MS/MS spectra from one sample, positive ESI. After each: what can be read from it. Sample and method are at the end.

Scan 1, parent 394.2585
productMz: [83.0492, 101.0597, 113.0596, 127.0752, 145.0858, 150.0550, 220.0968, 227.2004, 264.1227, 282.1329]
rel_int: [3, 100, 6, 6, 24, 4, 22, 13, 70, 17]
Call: Assigned ions: 264.1227 C14H18NO4+, 145.0858 C7H13O3+, 101.0597 C5H9O2+. Ion formula C22H36NO5+; adduct and structure open. Likely class: Benzene and substituted derivatives. Elutes at 329 s.

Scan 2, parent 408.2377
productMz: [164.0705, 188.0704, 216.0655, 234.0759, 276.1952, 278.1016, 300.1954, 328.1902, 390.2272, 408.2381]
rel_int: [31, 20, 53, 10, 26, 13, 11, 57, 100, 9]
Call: Ion C22H34NO6+, likely [M+H]+ of C22H33NO6; structure open. Elutes at 328 s.

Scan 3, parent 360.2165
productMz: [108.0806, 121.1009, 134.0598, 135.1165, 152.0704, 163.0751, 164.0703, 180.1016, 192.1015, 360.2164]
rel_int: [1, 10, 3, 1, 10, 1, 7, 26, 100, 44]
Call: Ion formula C21H30NO4+; adduct and structure open. Elutes at 316 s.

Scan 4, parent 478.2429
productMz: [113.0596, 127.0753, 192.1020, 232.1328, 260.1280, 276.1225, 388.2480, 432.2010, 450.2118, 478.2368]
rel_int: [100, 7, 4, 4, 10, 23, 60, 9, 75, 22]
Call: Ion formula C25H36NO8+; adduct and structure open. Elutes at 315 s.

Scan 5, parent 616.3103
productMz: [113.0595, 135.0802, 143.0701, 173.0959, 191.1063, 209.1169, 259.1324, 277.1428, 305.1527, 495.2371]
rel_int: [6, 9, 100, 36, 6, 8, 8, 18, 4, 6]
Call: Ion C33H46NO10+, likely [M+NH4]+ of C33H42O10; structure open. Likely class: Benzene and substituted derivatives. Elutes at 317 s.

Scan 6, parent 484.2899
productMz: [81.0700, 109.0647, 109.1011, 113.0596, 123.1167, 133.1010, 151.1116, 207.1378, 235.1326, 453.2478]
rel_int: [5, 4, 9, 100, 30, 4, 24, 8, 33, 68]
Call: Peaks explained: 453.2478 C24H37O8+, 113.0596 C6H9O2+. Ion formula C25H42NO8+; adduct and structure open. Elutes at 333 s.

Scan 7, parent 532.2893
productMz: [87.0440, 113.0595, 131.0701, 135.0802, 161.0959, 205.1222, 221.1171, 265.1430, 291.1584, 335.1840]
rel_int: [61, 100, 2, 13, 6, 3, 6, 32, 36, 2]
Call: Fragments: 291.1584 C17H23O4+, 265.1430 C15H21O4+, 221.1171 C13H17O3+, 135.0802 C9H11O+, 113.0595 C6H9O2+, 87.0440 C4H7O2+. Ion C29H42NO8+, likely [M+NH4]+ of C29H38O8; structure open. Likely class: Benzene and substituted derivatives. Elutes at 331 s.
Chance of each structure for C29H38O8 [M+NH4]+: 22% C=C(C)C(=O)OCCOCCOc1ccc(C(C)(C)c2ccc(OCCOCCOC(C)=O)cc2)cc1 (in silico) | 78% other

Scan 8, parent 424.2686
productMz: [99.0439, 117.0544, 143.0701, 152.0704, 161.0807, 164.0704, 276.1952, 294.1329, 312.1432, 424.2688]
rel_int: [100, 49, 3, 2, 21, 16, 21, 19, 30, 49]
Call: Main product ions: 312.1432 C15H22NO6+, 276.1952 C17H26NO2+, 117.0544 C5H9O3+, 99.0439 C5H7O2+. Ion formula C23H38NO6+; adduct and structure open. Likely class: Benzene and substituted derivatives. Elutes at 317 s.

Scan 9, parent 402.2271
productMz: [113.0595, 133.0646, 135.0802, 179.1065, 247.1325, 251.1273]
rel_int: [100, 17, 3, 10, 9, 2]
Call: Ion C23H32NO5+, likely [M+NH4]+ of C23H28O5; structure open. Likely class: Benzene and substituted derivatives. Elutes at 307 s.
Chance of each structure for C23H28O5 [M+NH4]+: 20% C=C(C)C(=O)OCCOc1ccc(C(C)(C)c2ccc(OCCO)cc2)cc1 (in silico) | 80% other

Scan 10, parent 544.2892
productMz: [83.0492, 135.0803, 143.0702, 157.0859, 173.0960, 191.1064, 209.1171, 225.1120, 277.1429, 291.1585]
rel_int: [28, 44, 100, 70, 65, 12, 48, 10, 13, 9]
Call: Assigned ions: 173.0960 C12H13O+, 157.0859 C8H13O3+, 143.0702 C7H11O3+. Ion C30H42NO8+, likely [M+NH4]+ of C30H38O8; structure open. Likely class: Benzene and substituted derivatives. Elutes at 309 s.
Chance of each structure for C30H38O8 [M+NH4]+: 13% C=C(C)C(=O)OCC(O)COc1ccc(C(C)(C)c2ccc(OCC(O)COC(=O)C(=C)CC)cc2)cc1 (in silico) | 87% other

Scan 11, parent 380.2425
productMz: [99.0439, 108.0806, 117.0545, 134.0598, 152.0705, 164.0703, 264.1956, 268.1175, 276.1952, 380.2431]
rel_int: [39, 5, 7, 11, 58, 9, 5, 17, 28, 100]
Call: Ion C21H34NO5+, likely [M+H]+ of C21H33NO5; structure open. Likely class: Benzene and substituted derivatives. Elutes at 319 s.

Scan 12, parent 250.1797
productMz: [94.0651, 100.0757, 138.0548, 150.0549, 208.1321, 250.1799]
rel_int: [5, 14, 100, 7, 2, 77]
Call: Main product ions: 150.0549 C8H8NO2+, 138.0548 C7H8NO2+, 100.0757 C5H10NO+, 94.0651 C6H8N+. Ion C15H24NO2+, likely [M+H]+ of C15H23NO2; structure open. Likely class: Benzene and substituted derivatives. Elutes at 322 s.

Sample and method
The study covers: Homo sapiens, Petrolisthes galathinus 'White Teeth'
Mass spectrometer: Q Exactive
Preparation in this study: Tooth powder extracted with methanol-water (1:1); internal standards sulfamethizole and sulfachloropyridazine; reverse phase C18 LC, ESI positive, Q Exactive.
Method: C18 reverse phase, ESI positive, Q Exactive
Extract: methanol-water (1:1)
Project: phase2 1000 teeth
